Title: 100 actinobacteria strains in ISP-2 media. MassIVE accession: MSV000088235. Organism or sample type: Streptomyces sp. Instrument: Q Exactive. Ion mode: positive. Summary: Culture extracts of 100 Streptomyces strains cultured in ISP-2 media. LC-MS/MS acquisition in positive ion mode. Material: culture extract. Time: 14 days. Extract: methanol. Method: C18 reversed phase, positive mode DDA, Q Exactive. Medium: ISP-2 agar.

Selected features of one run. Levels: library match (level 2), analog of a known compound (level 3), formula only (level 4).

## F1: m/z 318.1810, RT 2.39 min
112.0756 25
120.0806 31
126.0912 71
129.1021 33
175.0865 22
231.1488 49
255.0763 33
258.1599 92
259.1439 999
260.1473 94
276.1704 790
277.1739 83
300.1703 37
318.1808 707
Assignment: C17H24N3O3+; most likely C17H23N3O3 as [M+H]+. No structure assigned.
Peak formulas, by exact mass: 318.1808: C17H24N3O3+ (precursor) | 276.1704: C15H22N3O2+ (C2H2O lost) | 259.1439: C15H19N2O2+ (C2H5NO lost) | 258.1599: C15H20N3O+ (C2H4O2 lost) | 231.1488: C14H19N2O+ (C3H5NO2 lost) | 126.0912: C7H12NO+
Chance of each structure for C17H23N3O3 [M+H]+: CC(=O)NCCCCC1NC(=O)C(Cc2ccccc2)NC1=O (in silico) 0.17 | other 0.83

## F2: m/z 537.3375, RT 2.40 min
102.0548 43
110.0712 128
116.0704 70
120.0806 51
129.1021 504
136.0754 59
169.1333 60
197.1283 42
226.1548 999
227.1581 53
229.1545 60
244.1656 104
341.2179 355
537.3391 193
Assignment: C26H45N6O6+; most likely C26H44N6O6 as [M+H]+. No structure assigned.
Peak formulas, by exact mass: 537.3391: C26H45N6O6+ (precursor) | 341.2179: C16H29N4O4+ | 244.1656: C11H22N3O3+ | 229.1545: C11H21N2O3+ | 226.1548: C11H20N3O2+ | 197.1283: C10H17N2O2+ | 169.1333: C9H17N2O+ | 136.0754: C8H10NO+ | 129.1021: C6H13N2O+ | 120.0806: C8H10N+ | 116.0704: C5H10NO2+ | 110.0712: C5H8N3+ | 102.0548: C4H8NO2+
Chance of each structure for C26H44N6O6 [M+H]+: CC(C)C(NC(=O)C1CCCN1)C(=O)N1CCCC1C(=O)NC(CCCCN)C(=O)N1CCCC1C(=O)O (in silico) 0.17 | other 0.83

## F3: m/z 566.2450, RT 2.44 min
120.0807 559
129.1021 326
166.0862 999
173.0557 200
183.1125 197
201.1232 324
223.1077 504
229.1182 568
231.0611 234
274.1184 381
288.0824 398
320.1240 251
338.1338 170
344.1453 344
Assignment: C25H36N5O10+; most likely C25H35N5O10 as [M+H]+. No structure assigned.
Peak formulas, by exact mass: 344.1453: C14H22N3O7+ | 338.1338: C15H20N3O6+ | 320.1240: C15H18N3O5+ | 274.1184: C14H16N3O3+ | 231.0611: C8H11N2O6+ | 229.1182: C10H17N2O4+ | 223.1077: C11H15N2O3+ | 201.1232: C9H17N2O3+ | 183.1125: C9H15N2O2+ | 173.0557: C6H9N2O4+ | 166.0862: C9H12NO2+ | 129.1021: C6H13N2O+ | 120.0807: C8H10N+

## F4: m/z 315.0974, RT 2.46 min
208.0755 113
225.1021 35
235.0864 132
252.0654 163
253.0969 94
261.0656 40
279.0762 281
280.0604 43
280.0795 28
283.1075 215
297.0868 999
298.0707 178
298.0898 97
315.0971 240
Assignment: C16H15N2O5+; most likely C16H14N2O5 as [M+H]+. No structure assigned.
Peak formulas, by exact mass: 315.0971: C16H15N2O5+ (precursor) | 298.0707: C16H12NO5+ (NH3 lost) | 297.0868: C16H13N2O4+ (H2O lost) | 280.0604: C16H10NO4+ (H2O + NH3 lost) | 279.0762: C16H11N2O3+ (2 H2O lost) | 261.0656: C16H9N2O2+ (3 H2O lost) | 253.0969: C15H13N2O2+ (CH2O3 lost) | 252.0654: C15H10NO3+ (CH5NO2 lost) | 235.0864: C15H11N2O+ (CH4O4 lost) | 208.0755: C14H10NO+

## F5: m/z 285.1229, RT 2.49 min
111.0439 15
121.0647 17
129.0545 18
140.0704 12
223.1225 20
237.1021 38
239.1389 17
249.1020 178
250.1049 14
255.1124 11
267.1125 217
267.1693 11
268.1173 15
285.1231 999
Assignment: C16H17N2O3+; most likely C16H16N2O3 as [M+H]+. No structure assigned.
Peak formulas, by exact mass: 285.1231: C16H17N2O3+ (precursor) | 267.1125: C16H15N2O2+ (H2O lost) | 255.1124: C15H15N2O2+ (CH2O lost) | 249.1020: C16H13N2O+ (2 H2O lost) | 237.1021: C15H13N2O+ (CH4O2 lost) | 223.1225: C15H15N2+ (CH2O3 lost) | 140.0704: C7H10NO2+ | 129.0545: C6H9O3+ | 121.0647: C8H9O+ | 111.0439: C6H7O2+

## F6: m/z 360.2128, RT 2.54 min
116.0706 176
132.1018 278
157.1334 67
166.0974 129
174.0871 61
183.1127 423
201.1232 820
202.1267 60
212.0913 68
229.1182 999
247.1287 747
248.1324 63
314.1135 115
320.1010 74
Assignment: C16H30N3O6+; most likely C16H29N3O6 as [M+H]+. No structure assigned.
Peak formulas, by exact mass: 247.1287: C10H19N2O5+ | 229.1182: C10H17N2O4+ | 212.0913: C10H14NO4+ | 201.1232: C9H17N2O3+ | 183.1127: C9H15N2O2+ | 174.0871: C6H12N3O3+ | 166.0974: C8H12N3O+ | 157.1334: C8H17N2O+ | 132.1018: C6H14NO2+ | 116.0706: C5H10NO2+

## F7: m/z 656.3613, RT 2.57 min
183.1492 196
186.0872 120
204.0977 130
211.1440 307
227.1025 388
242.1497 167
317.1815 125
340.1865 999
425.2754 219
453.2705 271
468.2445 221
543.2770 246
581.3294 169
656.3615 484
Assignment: C29H50N7O10+; most likely C29H49N7O10 as [M+H]+. No structure assigned.
Peak formulas, by exact mass: 656.3615: C29H50N7O10+ (precursor) | 581.3294: C27H45N6O8+ (C2H5NO2 lost) | 543.2770: C23H39N6O9+ | 468.2445: C21H34N5O7+ | 317.1815: C13H25N4O5+ | 242.1497: C11H20N3O3+ | 227.1025: C10H15N2O4+ | 211.1440: C11H19N2O2+ | 204.0977: C7H14N3O4+ | 186.0872: C7H12N3O3+ | 183.1492: C10H19N2O+

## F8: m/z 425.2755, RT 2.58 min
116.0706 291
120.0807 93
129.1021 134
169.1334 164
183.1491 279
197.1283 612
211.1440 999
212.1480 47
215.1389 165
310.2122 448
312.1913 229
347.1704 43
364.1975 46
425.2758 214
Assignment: C21H37N4O5+; most likely C21H36N4O5 as [M+H]+. No structure assigned.
Peak formulas, by exact mass: 425.2758: C21H37N4O5+ (precursor) | 312.1913: C15H26N3O4+ | 310.2122: C16H28N3O3+ | 215.1389: C10H19N2O3+ | 211.1440: C11H19N2O2+ | 197.1283: C10H17N2O2+ | 183.1491: C10H19N2O+ | 169.1334: C9H17N2O+ | 129.1021: C6H13N2O+ | 120.0807: C8H10N+ | 116.0706: C5H10NO2+
Chance of each structure for C21H36N4O5 [M+H]+: CC(C)CC(N)C(=O)N1CCCC1C(=O)NC(C(=O)N1CCCC1C(=O)O)C(C)C (in silico) 0.14 | CCC(C)C(N)C(=O)N1CCCC1C(=O)NC(C(=O)N1CCCC1C(=O)O)C(C)C (in silico) 0.04 | other 0.82

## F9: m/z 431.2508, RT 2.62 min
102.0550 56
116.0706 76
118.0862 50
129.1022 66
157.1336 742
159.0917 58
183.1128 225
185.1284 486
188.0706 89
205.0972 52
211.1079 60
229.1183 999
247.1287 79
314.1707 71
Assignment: C19H35N4O7+; most likely C19H34N4O7 as [M+H]+. No structure assigned.
Peak formulas, by exact mass: 314.1707: C14H24N3O5+ | 247.1287: C10H19N2O5+ | 229.1183: C10H17N2O4+ | 211.1079: C10H15N2O3+ | 205.0972: C11H13N2O2+ | 188.0706: C11H10NO2+ | 185.1284: C9H17N2O2+ | 183.1128: C9H15N2O2+ | 159.0917: C10H11N2+ | 157.1336: C8H17N2O+ | 129.1022: C6H13N2O+ | 118.0862: C5H12NO2+ | 116.0706: C5H10NO2+ | 102.0550: C4H8NO2+

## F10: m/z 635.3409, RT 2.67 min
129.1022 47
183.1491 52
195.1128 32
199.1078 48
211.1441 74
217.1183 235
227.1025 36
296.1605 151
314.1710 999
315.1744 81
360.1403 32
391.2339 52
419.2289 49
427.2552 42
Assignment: C30H47N6O9+; most likely C30H46N6O9 as [M+H]+. No structure assigned.
Peak formulas, by exact mass: 427.2552: C20H35N4O6+ | 314.1710: C14H24N3O5+ | 296.1605: C14H22N3O4+ | 217.1183: C9H17N2O4+ | 211.1441: C11H19N2O2+ | 199.1078: C9H15N2O3+ | 183.1491: C10H19N2O+ | 129.1022: C6H13N2O+
Chance of each structure for C30H46N6O9 [M+H]+: CC(C)CC(NC(=O)C1CCCN1C(=O)C1CCC(=O)N1)C(=O)N1CCCC1C(=O)N1CCCC1C(=O)NC(C(=O)O)C(C)O (in silico) 0.13 | CCC(C)C(NC(=O)C1CCCN1C(=O)C1CCC(=O)N1)C(=O)N1CCCC1C(=O)N1CCCC1C(=O)NC(C(=O)O)C(C)O (in silico) 0.03 | other 0.84

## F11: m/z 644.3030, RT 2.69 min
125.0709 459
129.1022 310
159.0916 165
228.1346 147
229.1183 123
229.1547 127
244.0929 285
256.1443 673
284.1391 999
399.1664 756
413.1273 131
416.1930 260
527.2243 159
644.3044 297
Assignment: C30H42N7O9+; most likely C30H41N7O9 as [M+H]+. No structure assigned. Class: Polypeptides.
Peak formulas, by exact mass: 644.3044: C30H42N7O9+ (precursor) | 527.2243: C25H31N6O7+ | 413.1273: C14H19N7O8+• | 284.1391: C16H18N3O2+ | 256.1443: C15H18N3O+ | 229.1547: C11H21N2O3+ | 229.1183: C10H17N2O4+ | 228.1346: C10H18N3O3+ | 159.0916: C10H11N2+ | 129.1022: C6H13N2O+ | 125.0709: C6H9N2O+
Chance of each structure for C30H41N7O9 [M+H]+: CC(C)C(NC(=O)C(CCC(N)=O)NC(=O)C(CC(=O)O)NC(=O)C(Cc1c[nH]c2ccccc12)NC(=O)C1CCCN1)C(=O)O (in silico) 0.21 | other 0.79

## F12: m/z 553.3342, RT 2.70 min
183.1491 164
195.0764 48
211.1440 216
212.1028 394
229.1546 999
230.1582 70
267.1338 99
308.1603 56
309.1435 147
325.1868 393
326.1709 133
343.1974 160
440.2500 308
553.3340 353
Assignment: C26H45N6O7+; most likely C26H44N6O7 as [M+H]+. No structure assigned.
Peak formulas, by exact mass: 553.3340: C26H45N6O7+ (precursor) | 440.2500: C20H34N5O6+ | 343.1974: C15H27N4O5+ | 326.1709: C15H24N3O5+ | 325.1868: C15H25N4O4+ | 309.1435: C15H21N2O5+ | 308.1603: C15H22N3O4+ | 267.1338: C13H19N2O4+ | 229.1546: C11H21N2O3+ | 212.1028: C9H14N3O3+ | 211.1440: C11H19N2O2+ | 195.0764: C9H11N2O3+ | 183.1491: C10H19N2O+

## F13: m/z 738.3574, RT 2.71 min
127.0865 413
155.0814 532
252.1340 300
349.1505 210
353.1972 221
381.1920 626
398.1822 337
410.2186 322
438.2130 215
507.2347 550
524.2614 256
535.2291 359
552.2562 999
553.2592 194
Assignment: Not annotated.

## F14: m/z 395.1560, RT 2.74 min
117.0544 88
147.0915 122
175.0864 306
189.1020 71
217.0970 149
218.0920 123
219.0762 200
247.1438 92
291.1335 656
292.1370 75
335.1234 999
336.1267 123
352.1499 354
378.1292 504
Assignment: Composition C17H23N4O7+; not identified further.
Peak formulas, by exact mass: 378.1292: C17H20N3O7+ (NH3 lost) | 352.1499: C16H22N3O6+ (HNCO lost) | 335.1234: C16H19N2O6+ (CH4N2O lost) | 291.1335: C15H19N2O4+ | 247.1438: C14H19N2O2+ | 219.0762: C11H11N2O3+ | 218.0920: C11H12N3O2+ | 217.0970: C12H13N2O2+ | 189.1020: C11H13N2O+ | 175.0864: C10H11N2O+ | 147.0915: C9H11N2+ | 117.0544: C5H9O3+

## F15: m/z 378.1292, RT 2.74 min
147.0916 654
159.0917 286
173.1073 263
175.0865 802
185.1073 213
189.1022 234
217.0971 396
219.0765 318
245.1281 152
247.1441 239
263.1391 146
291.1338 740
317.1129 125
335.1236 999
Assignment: Composition C17H20N3O7+; not identified further. Another ion of the same compound would help confirm this.
Peak formulas, by exact mass: 335.1236: C16H19N2O6+ (HNCO lost) | 317.1129: C16H17N2O5+ (CH3NO2 lost) | 291.1338: C15H19N2O4+ (C2HNO3 lost) | 263.1391: C14H19N2O3+ | 247.1441: C14H19N2O2+ | 245.1281: C14H17N2O2+ | 219.0765: C11H11N2O3+ | 217.0971: C12H13N2O2+ | 189.1022: C11H13N2O+ | 185.1073: C12H13N2+ | 175.0865: C10H11N2O+ | 173.1073: C11H13N2+ | 159.0917: C10H11N2+ | 147.0916: C9H11N2+

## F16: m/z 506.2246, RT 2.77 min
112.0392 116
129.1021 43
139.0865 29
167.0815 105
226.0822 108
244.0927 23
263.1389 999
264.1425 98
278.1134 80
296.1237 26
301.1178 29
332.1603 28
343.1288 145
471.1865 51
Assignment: C23H32N5O8+; most likely C23H31N5O8 as [M+H]+. No structure assigned.
Peak formulas, by exact mass: 471.1865: C23H27N4O7+ (H2O + NH3 lost) | 343.1288: C18H19N2O5+ | 278.1134: C13H16N3O4+ | 263.1389: C14H19N2O3+ | 226.0822: C9H12N3O4+ | 167.0815: C8H11N2O2+ | 129.1021: C6H13N2O+ | 112.0392: C5H6NO2+
Chance of each structure for C23H31N5O8 [M+H]+: CC(=O)NC(CO)C(=O)NC(CC(N)=O)C(=O)N1CCCC1C(=O)NC(Cc1ccccc1)C(=O)O (in silico) 0.16 | other 0.84

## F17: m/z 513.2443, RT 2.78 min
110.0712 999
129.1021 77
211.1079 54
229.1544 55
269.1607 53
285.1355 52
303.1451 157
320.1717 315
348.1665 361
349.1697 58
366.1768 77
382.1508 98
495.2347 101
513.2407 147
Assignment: C25H33N6O6+; most likely C25H32N6O6 as [M+H]+. No structure assigned.
Peak formulas, by exact mass: 513.2407: C25H33N6O6+ (precursor) | 495.2347: C25H31N6O5+ (H2O lost) | 382.1508: C19H20N5O4+ | 366.1768: C16H24N5O5+ | 348.1665: C16H22N5O4+ | 320.1717: C15H22N5O3+ | 303.1451: C15H19N4O3+ | 285.1355: C15H17N4O2+ | 269.1607: C12H21N4O3+ | 229.1544: C11H21N2O3+ | 211.1079: C10H15N2O3+ | 129.1021: C6H13N2O+ | 110.0712: C5H8N3+

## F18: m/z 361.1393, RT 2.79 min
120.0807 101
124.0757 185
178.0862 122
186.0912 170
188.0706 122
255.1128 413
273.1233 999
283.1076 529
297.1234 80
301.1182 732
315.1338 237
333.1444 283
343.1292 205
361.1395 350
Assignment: C18H21N2O6+; most likely C18H20N2O6 as [M+H]+. No structure assigned.
Peak formulas, by exact mass: 361.1395: C18H21N2O6+ (precursor) | 343.1292: C18H19N2O5+ (H2O lost) | 333.1444: C17H21N2O5+ (CO lost) | 315.1338: C17H19N2O4+ (CH2O2 lost) | 301.1182: C16H17N2O4+ (C2H4O2 lost) | 297.1234: C17H17N2O3+ (CH2O2 + H2O lost) | 283.1076: C16H15N2O3+ (C2H6O3 lost) | 273.1233: C15H17N2O3+ (C3H4O3 lost) | 255.1128: C15H15N2O2+ | 188.0706: C11H10NO2+ | 186.0912: C12H12NO+ | 178.0862: C10H12NO2+ | 124.0757: C7H10NO+ | 120.0807: C8H10N+
Chance of each structure for C18H20N2O6 [M+H]+: CC1=C(CCC(=O)O)C(=Cc2[nH]c(C=O)c(C)c2CCC(=O)O)NC1=O (in silico) 0.09 | Cc1c(-c2[nH]c(C=O)c(CCC(=O)O)c2C)[nH]c(C=O)c1CCC(=O)O (in silico) 0.03 | Cc1c(C=O)[nH]c(-c2[nH]c(C=O)c(C)c2CCC(=O)O)c1CCC(=O)O (in silico) 0.03 | other 0.85

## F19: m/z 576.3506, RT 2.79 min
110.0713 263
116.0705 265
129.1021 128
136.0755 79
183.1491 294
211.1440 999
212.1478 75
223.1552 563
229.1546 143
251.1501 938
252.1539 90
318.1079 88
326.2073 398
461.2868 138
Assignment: C28H46N7O6+; most likely C28H45N7O6 as [M+H]+. No structure assigned. Class: Polypeptides.
Peak formulas, by exact mass: 461.2868: C23H37N6O4+ | 318.1079: C15H16N3O5+ | 229.1546: C11H21N2O3+ | 211.1440: C11H19N2O2+ | 183.1491: C10H19N2O+ | 136.0755: C8H10NO+ | 129.1021: C6H13N2O+ | 116.0705: C5H10NO2+ | 110.0713: C5H8N3+
Chance of each structure for C28H45N7O6 [M+H]+: CC(C)CC(NC(=O)C1CCCN1C(=O)C(CC(C)C)NC(=O)C(N)Cc1cnc[nH]1)C(=O)N1CCCC1C(=O)O 0.13 | CCC(C)C(NC(=O)C1CCCN1C(=O)C(NC(=O)C(N)Cc1cnc[nH]1)C(C)CC)C(=O)N1CCCC1C(=O)O (in silico) 0.04 | CCC(C)C(NC(=O)C(N)Cc1cnc[nH]1)C(=O)N1CCCC1C(=O)NC(CC(C)C)C(=O)N1CCCC1C(=O)O (in silico) 0.03 | other 0.80

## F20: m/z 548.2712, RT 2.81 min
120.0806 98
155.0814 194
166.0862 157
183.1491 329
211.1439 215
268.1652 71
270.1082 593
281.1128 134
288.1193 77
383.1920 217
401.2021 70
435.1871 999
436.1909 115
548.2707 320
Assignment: C26H38N5O8+; most likely C26H37N5O8 as [M+H]+. No structure assigned. Class: Polypeptides.
Peak formulas, by exact mass: 548.2707: C26H38N5O8+ (precursor) | 435.1871: C20H27N4O7+ | 401.2021: C17H29N4O7+ | 383.1920: C17H27N4O6+ | 288.1193: C11H18N3O6+ | 281.1128: C13H17N2O5+ | 270.1082: C11H16N3O5+ | 268.1652: C13H22N3O3+ | 211.1439: C11H19N2O2+ | 183.1491: C10H19N2O+ | 166.0862: C9H12NO2+ | 155.0814: C7H11N2O2+ | 120.0806: C8H10N+

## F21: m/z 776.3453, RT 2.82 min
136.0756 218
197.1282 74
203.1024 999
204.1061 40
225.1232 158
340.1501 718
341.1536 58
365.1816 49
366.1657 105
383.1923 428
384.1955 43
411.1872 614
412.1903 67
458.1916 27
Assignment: C35H50N7O13+; most likely C35H49N7O13 as [M+H]+. No structure assigned.
Peak formulas, by exact mass: 225.1232: C11H17N2O3+ | 203.1024: C8H15N2O4+ | 197.1282: C10H17N2O2+ | 136.0756: C8H10NO+
Chance of each structure for C35H49N7O13 [M+H]+: CC(C)CC(NC(=O)C1CCC(=O)N1)C(=O)NC(CC(=O)O)C(=O)NC(C)C(=O)NC(Cc1ccc(O)cc1)C(=O)N1CCCC1C(=O)NC(CO)C(=O)O (in silico) 0.10 | other 0.90

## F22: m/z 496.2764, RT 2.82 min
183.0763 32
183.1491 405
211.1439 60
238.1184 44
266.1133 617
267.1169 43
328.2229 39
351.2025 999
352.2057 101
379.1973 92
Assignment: C23H38N5O7+; most likely C23H37N5O7 as [M+H]+. No structure assigned.
Peak formulas, by exact mass: 379.1973: C18H27N4O5+ | 351.2025: C17H27N4O4+ | 266.1133: C12H16N3O4+ | 238.1184: C11H16N3O3+ | 211.1439: C11H19N2O2+ | 183.1491: C10H19N2O+
Chance of each structure for C23H37N5O7 [M+H]+: CCC(C)C(NC(=O)C1CCCN1C(=O)CNC(=O)C1CCC(=O)N1)C(=O)NC(C(=O)O)C(C)C (in silico) 0.15 | CC(C)CC(NC(=O)C1CCCN1C(=O)CNC(=O)C1CCC(=O)N1)C(=O)NC(C(=O)O)C(C)C (in silico) 0.04 | other 0.81

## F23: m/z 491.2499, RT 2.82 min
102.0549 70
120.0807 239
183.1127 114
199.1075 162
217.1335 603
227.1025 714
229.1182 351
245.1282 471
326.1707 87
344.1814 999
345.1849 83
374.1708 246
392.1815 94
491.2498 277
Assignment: C24H35N4O7+; most likely C24H34N4O7 as [M+H]+. No structure assigned.
Peak formulas, by exact mass: 491.2498: C24H35N4O7+ (precursor) | 392.1815: C19H26N3O6+ (C5H9NO lost) | 374.1708: C19H24N3O5+ | 344.1814: C15H26N3O6+ | 326.1707: C15H24N3O5+ | 245.1282: C14H17N2O2+ | 229.1182: C10H17N2O4+ | 227.1025: C10H15N2O4+ | 217.1335: C13H17N2O+ | 199.1075: C9H15N2O3+ | 183.1127: C9H15N2O2+ | 120.0807: C8H10N+ | 102.0549: C4H8NO2+
Chance of each structure for C24H34N4O7 [M+H]+: CC(C)C(NC(=O)C(CCC(=O)O)NC(=O)C1CCCN1C(=O)C(N)Cc1ccccc1)C(=O)O (in silico) 0.23 | other 0.77

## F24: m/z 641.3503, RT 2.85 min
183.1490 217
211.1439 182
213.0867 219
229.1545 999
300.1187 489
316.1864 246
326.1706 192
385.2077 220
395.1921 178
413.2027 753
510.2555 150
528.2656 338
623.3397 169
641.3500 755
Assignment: C29H49N6O10+; most likely C29H48N6O10 as [M+H]+. No structure assigned.
Peak formulas, by exact mass: 641.3500: C29H49N6O10+ (precursor) | 623.3397: C29H47N6O9+ (H2O lost) | 528.2656: C23H38N5O9+ | 510.2555: C23H36N5O8+ | 413.2027: C18H29N4O7+ | 326.1706: C15H24N3O5+ | 316.1864: C14H26N3O5+ | 300.1187: C12H18N3O6+ | 229.1545: C11H21N2O3+ | 213.0867: C9H13N2O4+ | 211.1439: C11H19N2O2+ | 183.1490: C10H19N2O+

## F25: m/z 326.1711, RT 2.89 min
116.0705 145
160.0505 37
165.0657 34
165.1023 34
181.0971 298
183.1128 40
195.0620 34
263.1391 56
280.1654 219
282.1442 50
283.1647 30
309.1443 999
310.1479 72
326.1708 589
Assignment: Composition C15H24N3O5+; not identified further.
Peak formulas, by exact mass: 326.1708: C15H24N3O5+ (precursor) | 309.1443: C15H21N2O5+ (NH3 lost) | 282.1442: C13H20N3O4+ (C2H4O lost) | 280.1654: C14H22N3O3+ (CH2O2 lost) | 263.1391: C14H19N2O3+ (CH5NO2 lost) | 181.0971: C9H13N2O2+ | 116.0705: C5H10NO2+

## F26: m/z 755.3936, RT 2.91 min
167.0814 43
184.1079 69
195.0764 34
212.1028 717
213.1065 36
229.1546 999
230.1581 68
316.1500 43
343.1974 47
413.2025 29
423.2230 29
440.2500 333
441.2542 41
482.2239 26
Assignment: C33H55N8O12+; most likely C33H54N8O12 as [M+H]+. No structure assigned.
Peak formulas, by exact mass: 229.1546: C11H21N2O3+ | 212.1028: C9H14N3O3+ | 184.1079: C8H14N3O2+ | 167.0814: C8H11N2O2+

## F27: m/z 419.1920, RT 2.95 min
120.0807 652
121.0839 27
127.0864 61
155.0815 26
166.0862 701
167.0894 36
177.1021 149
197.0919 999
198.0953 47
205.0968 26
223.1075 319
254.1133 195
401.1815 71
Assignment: C20H27N4O6+; most likely C20H26N4O6 as [M+H]+. No structure assigned.
Peak formulas, by exact mass: 401.1815: C20H25N4O5+ (H2O lost) | 254.1133: C11H16N3O4+ | 223.1075: C11H15N2O3+ | 197.0919: C9H13N2O3+ | 177.1021: C10H13N2O+ | 166.0862: C9H12NO2+ | 127.0864: C6H11N2O+ | 120.0807: C8H10N+

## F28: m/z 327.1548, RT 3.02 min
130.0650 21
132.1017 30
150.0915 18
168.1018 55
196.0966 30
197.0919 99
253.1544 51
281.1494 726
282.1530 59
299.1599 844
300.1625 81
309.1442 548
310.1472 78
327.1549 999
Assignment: Composition C15H23N2O6+; not identified further.
Peak formulas, by exact mass: 327.1549: C15H23N2O6+ (precursor) | 309.1442: C15H21N2O5+ (H2O lost) | 299.1599: C14H23N2O5+ (CO lost) | 281.1494: C14H21N2O4+ (CH2O2 lost) | 253.1544: C13H21N2O3+ (C2H2O3 lost) | 197.0919: C9H13N2O3+ | 168.1018: C9H14NO2+

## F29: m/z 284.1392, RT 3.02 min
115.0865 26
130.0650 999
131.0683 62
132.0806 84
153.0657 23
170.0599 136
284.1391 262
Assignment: Neutral formula C16H17N3O2 ([M+H]+); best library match cyclo(L-Trp-L-Pro), SMILES O=C1NC(Cc2c[nH]c3ccccc23)C(=O)N2CCCC12. Isomers are not excluded.
Peak formulas, by exact mass: 284.1391: C16H18N3O2+ (precursor) | 170.0599: C11H8NO+ | 153.0657: C7H9N2O2+ | 132.0806: C9H10N+ | 130.0650: C9H8N+ indolylmethyl (quinolinium) | 115.0865: C5H11N2O+

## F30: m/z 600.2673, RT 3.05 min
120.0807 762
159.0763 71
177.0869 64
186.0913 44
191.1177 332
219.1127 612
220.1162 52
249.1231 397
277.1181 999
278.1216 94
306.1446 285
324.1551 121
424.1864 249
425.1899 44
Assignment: C29H38N5O9+; most likely C29H37N5O9 as [M+H]+. No structure assigned. Class: Carboxylic acids and derivatives.
Peak formulas, by exact mass: 424.1864: C23H26N3O5+ | 324.1551: C15H22N3O5+ | 306.1446: C15H20N3O4+ | 277.1181: C14H17N2O4+ | 249.1231: C13H17N2O3+ | 219.1127: C12H15N2O2+ | 191.1177: C11H15N2O+ | 186.0913: C12H12NO+ | 177.0869: C6H13N2O4+ | 159.0763: C6H11N2O3+ | 120.0807: C8H10N+
Chance of each structure for C29H37N5O9 [M+H]+: CC(NC(=O)C(Cc1ccccc1)NC(=O)C(CCC(=O)O)NC(=O)C(N)Cc1ccccc1)C(=O)NC(CO)C(=O)O (in silico) 0.16 | other 0.84

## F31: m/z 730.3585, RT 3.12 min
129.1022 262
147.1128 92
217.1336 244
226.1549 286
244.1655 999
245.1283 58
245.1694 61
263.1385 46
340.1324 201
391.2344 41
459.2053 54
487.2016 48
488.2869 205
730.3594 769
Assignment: C35H52N7O8S+; most likely C35H51N7O8S as [M+H]+. No structure assigned.
Peak formulas, by exact mass: 730.3594: C35H52N7O8S+ (precursor) | 487.2016: C24H31N4O5S+ | 263.1385: C14H19N2O3+ | 245.1283: C14H17N2O2+ | 244.1655: C11H22N3O3+ | 226.1549: C11H20N3O2+ | 217.1336: C13H17N2O+ | 147.1128: C6H15N2O2+ | 129.1022: C6H13N2O+
Chance of each structure for C35H51N7O8S [M+H]+: CSCCC(NC(=O)C1CCC(=O)N1)C(=O)N1CCCC1C(=O)NC(Cc1ccccc1)C(=O)N1CCCC1C(=O)NC(CCCCN)C(=O)O (in silico) 0.23 | other 0.77

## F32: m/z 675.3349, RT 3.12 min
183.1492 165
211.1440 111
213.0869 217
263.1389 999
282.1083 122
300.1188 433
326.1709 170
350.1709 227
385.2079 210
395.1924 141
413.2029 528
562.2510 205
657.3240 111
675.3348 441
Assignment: C32H47N6O10+; most likely C32H46N6O10 as [M+H]+. No structure assigned.
Peak formulas, by exact mass: 675.3348: C32H47N6O10+ (precursor) | 657.3240: C32H45N6O9+ (H2O lost) | 562.2510: C26H36N5O9+ | 413.2029: C18H29N4O7+ | 350.1709: C17H24N3O5+ | 326.1709: C15H24N3O5+ | 300.1188: C12H18N3O6+ | 282.1083: C12H16N3O5+ | 263.1389: C14H19N2O3+ | 213.0869: C9H13N2O4+ | 211.1440: C11H19N2O2+ | 183.1492: C10H19N2O+

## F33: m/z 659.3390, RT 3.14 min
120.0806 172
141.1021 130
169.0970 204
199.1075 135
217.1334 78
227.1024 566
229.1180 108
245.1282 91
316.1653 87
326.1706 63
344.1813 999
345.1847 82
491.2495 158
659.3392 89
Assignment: C32H47N6O9+; most likely C32H46N6O9 as [M+H]+. No structure assigned.
Peak formulas, by exact mass: 659.3392: C32H47N6O9+ (precursor) | 491.2495: C24H35N4O7+ | 344.1813: C15H26N3O6+ | 326.1706: C15H24N3O5+ | 316.1653: C17H22N3O3+ | 245.1282: C14H17N2O2+ | 229.1180: C10H17N2O4+ | 227.1024: C10H15N2O4+ | 217.1334: C13H17N2O+ | 199.1075: C9H15N2O3+ | 169.0970: C8H13N2O2+ | 141.1021: C7H13N2O+ | 120.0806: C8H10N+
Chance of each structure for C32H46N6O9 [M+H]+: CC(N)C(=O)N1CCCC1C(=O)NC(Cc1ccccc1)C(=O)N1CCCC1C(=O)NC(CCC(=O)O)C(=O)NC(C(=O)O)C(C)C (in silico) 0.23 | other 0.77
